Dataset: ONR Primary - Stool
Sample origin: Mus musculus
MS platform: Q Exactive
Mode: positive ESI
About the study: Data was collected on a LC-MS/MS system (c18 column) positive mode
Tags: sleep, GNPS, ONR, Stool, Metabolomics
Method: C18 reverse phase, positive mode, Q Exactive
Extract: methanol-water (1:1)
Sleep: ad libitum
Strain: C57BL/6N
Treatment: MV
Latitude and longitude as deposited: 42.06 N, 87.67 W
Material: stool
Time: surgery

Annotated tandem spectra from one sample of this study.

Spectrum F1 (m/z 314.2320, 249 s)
85.0284 = 1000 C4H5O2+; 314.2323 = 482 precursor; 153.1271 = 177 C10H17O+; 81.0702 = 105 C6H9+; 60.0811 = 101 C3H10N+; 109.1010 = 70 C8H13+; 69.0702 = 67 C5H9+; 95.0856 = 65 C7H11+; 255.1594 = 60 C14H23O4+; 107.0854 = 51 C8H11+
135.1165 = 30; 93.0697 = 26; 253.1954 = 26; 111.1166 = 26; 133.1010 = 26; 121.1010 = 25; 144.1014 = 25; 159.1173 = 23
Identity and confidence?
CAR 10:1, C17H31NO4, [M+H]+; acylcarnitine by its class-specific fragments. The chain is known only by its carbons and double bonds.

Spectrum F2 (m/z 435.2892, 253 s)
435.2874 = 1000 precursor; 159.1167 = 590 C12H15+; 161.1324 = 366 C12H17+; 119.0855 = 363 C9H11+; 173.1325 = 350 C13H17+; 145.1010 = 333 C11H13+; 157.1013 = 327 C12H13+; 417.2766 = 324; 107.0852 = 323 C8H11+; 147.1166 = 323 C11H15+
197.1320 = 315 C15H17+; 131.0855 = 304 C10H11+; 133.1012 = 295 C10H13+; 171.1168 = 292 C13H15+; 185.1321 = 272 C14H17+; 105.0698 = 255 C8H9+; 95.0854 = 229 C7H11+; 187.1480 = 223 C14H19+
Which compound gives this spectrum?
The ion is C29H39O3+.

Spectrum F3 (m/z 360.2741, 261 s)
60.0448 = 1000 C2H6NO+; 173.1171 = 172 C9H17O3+; 187.1327 = 169 C10H19O3+; 360.2771 = 143 precursor; 160.1331 = 142 C8H18NO2+; 155.1064 = 88 C9H15O2+; 142.1226 = 58 C8H16NO+; 109.1010 = 52 C8H13+; 99.0804 = 40; 246.1691 = 36
225.1483 = 33; 196.1329 = 26; 67.0546 = 24; 228.1597 = 23; 71.0858 = 21
Annotation?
Likely formula C19H37NO5 ([M+H]+, ion C19H38NO5+).

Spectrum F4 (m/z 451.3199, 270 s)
451.3252 = 1000 precursor; 145.1016 = 466 C11H13+; 199.1474 = 450 C15H19+; 95.0855 = 433 C7H11+; 107.0855 = 413 C8H11+; 159.1167 = 407 C12H15+; 133.1012 = 402 C10H13+; 105.0699 = 397 C8H9+; 213.1637 = 378; 119.0854 = 372 C9H11+
81.0700 = 364 C6H9+; 173.1322 = 343 C13H17+; 175.1477 = 339 C13H19+; 109.1012 = 328 C8H13+; 124.0393 = 316; 157.1009 = 312 C12H13+; 171.1169 = 293 C13H15+; 93.0698 = 288 C7H9+
What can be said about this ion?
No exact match. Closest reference: enoxolone, CC1(C(=O)O)CCC2(C)CCC3(C)C(=CC(=O)C4C5(C)CCC(O)C(C)(C)C5CCC43C)C2C1 ([M+H-H2O]+ 453.3363), shifted by -2.0157 (-H2). 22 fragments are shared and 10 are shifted. That gives C30H43O3+. The scaffold is a hypothesis.

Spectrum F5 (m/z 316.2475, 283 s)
85.0284 = 1000 C4H5O2+; 316.2485 = 380 precursor; 60.0812 = 104 C3H10N+; 257.1741 = 83 C14H25O4+; 155.1427 = 27 C10H19O+; 298.2748 = 23
What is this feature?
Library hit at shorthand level: CAR 10:0 | C17H33NO4 | [M+H]+. Branching and the place of the chain on the backbone are not determined. Class: acylcarnitine.

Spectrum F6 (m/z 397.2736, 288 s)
159.1167 = 1000 C12H15+; 397.2717 = 601 precursor; 173.1326 = 227 C13H17+; 161.1326 = 205 C12H17+; 145.1011 = 118 C11H13+; 119.0855 = 114 C9H11+; 131.0858 = 104 C10H11+; 133.1011 = 96 C10H13+; 105.0698 = 93 C8H9+; 135.1169 = 91 C10H15+
107.0854 = 86 C8H11+; 95.0856 = 80 C7H11+; 175.1478 = 76 C13H19+; 93.0698 = 73 C7H9+; 81.0700 = 72 C6H9+; 121.1010 = 72 C9H13+; 147.1164 = 64 C11H15+; 149.1325 = 60 C11H17+
Best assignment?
Best ion formula, uncertain: C26H37O3+.

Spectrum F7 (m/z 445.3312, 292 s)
97.0647 = 1000 C6H9O+; 159.1170 = 773 C12H15+; 427.3202 = 734 C28H43O3+; 369.2799 = 559 C25H37O2+; 199.1481 = 525 C15H19+; 269.1896 = 521 C19H25O+; 161.1324 = 493 C12H17+; 95.0854 = 484 C7H11+; 173.1322 = 436 C13H17+; 202.0837 = 430
409.3094 = 404 C28H41O2+; 121.1014 = 382 C9H13+; 107.0855 = 380 C8H11+; 109.1012 = 331 C8H13+; 119.0852 = 198 C9H11+; 147.1167 = 195 C11H15+; 175.1486 = 192 C13H19+; 145.1014 = 190 C11H13+
Best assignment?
The ion is C28H45O4+.

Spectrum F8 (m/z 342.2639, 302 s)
85.0285 = 1000 C4H5O2+; 342.2640 = 384 precursor; 60.0812 = 122 C3H10N+; 163.1481 = 54 C12H19+; 283.1907 = 53 C16H27O4+; 181.1593 = 47 C12H21O+; 144.1022 = 45 C7H14NO2+; 121.1010 = 31; 81.0700 = 27; 95.0855 = 27
107.0856 = 23
Identity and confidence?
Level 3: CAR 12:1 | C19H35NO4 | [M+H]+.

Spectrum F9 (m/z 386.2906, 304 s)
85.0285 = 1000 C4H5O2+; 386.2916 = 571 precursor; 105.0699 = 521 C8H9+; 60.0812 = 143 C3H10N+; 95.0858 = 82 C7H11+; 109.1011 = 53 C8H13+; 145.0495 = 52 C6H9O4+; 189.1621 = 49; 81.0700 = 45 C6H9+; 119.0851 = 41 C9H11+
348.9322 = 34; 218.1396 = 33; 67.0542 = 29
What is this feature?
Level 3: CAR 14:1;O | C21H39NO5 | [M+H]+. Only the carbons, unsaturation and extra oxygens of the chain are known.

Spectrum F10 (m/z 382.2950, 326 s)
85.0286 = 1000 C4H5O2+; 382.2940 = 894 precursor; 69.0702 = 671 C5H9+; 123.1167 = 259 C9H15+; 109.1011 = 248 C8H13+; 60.0812 = 235 C3H10N+; 95.0855 = 147 C7H11+; 139.1116 = 99 C9H15O+; 81.0700 = 88 C6H9+; 83.0857 = 87 C6H11+
203.1794 = 54 C15H23+; 97.1013 = 51 C7H13+; 133.1012 = 49 C10H13+; 67.0545 = 47 C5H7+; 144.1021 = 45 C7H14NO2+; 121.1007 = 44 C9H13+; 102.0914 = 41 C5H12NO+; 153.1272 = 37
Best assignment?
The ion is C22H40NO4+.

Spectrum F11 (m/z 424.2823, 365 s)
252.2682 = 1000 C17H34N+; 270.2792 = 512 C17H36NO+; 406.2710 = 193 C20H41NO5P+; 424.2807 = 155 precursor; 84.0807 = 126 C5H10N+; 187.1487 = 71; 95.0859 = 44 C7H11+; 253.2719 = 42; 133.1013 = 40; 350.2468 = 38 C17H37NO4P+
109.1015 = 35; 81.0702 = 34 C6H9+; 107.0857 = 34; 69.0705 = 32 C5H9+; 145.1017 = 31; 184.0968 = 30; 93.0702 = 30; 147.1173 = 28
Annotation?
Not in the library, but it fragments like LPE O-16:1 offset by -14.0157 = -CH2. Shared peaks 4, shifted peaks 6. Likely C20H42NO6P, observed as [M+H]+. Probably one CH2 fewer (demethylated form or lower homolog); the site is not known. The formula is firmer than the structure.

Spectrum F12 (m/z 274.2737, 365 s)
274.2737 = 1000 precursor; 106.0863 = 53 C4H12NO2+; 105.0697 = 50; 88.0757 = 47 C4H10NO+; 70.0653 = 43 C4H8N+; 84.9603 = 33; 73.9330 = 29
Identity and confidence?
The ion is C16H36NO2+.
Ranked candidates: Palmitic acid, CCCCCCCCCCCCCCCC(=O)O as [M+NH4]+, p=30%; Lauryldiethanolamine, CCCCCCCCCCCCN(CCO)CCO as [M+H]+, p=26%; Methyl pentadecanoate, CCCCCCCCCCCCCCC(=O)OC as [M+NH4]+, p=3%; none of these, p=41%
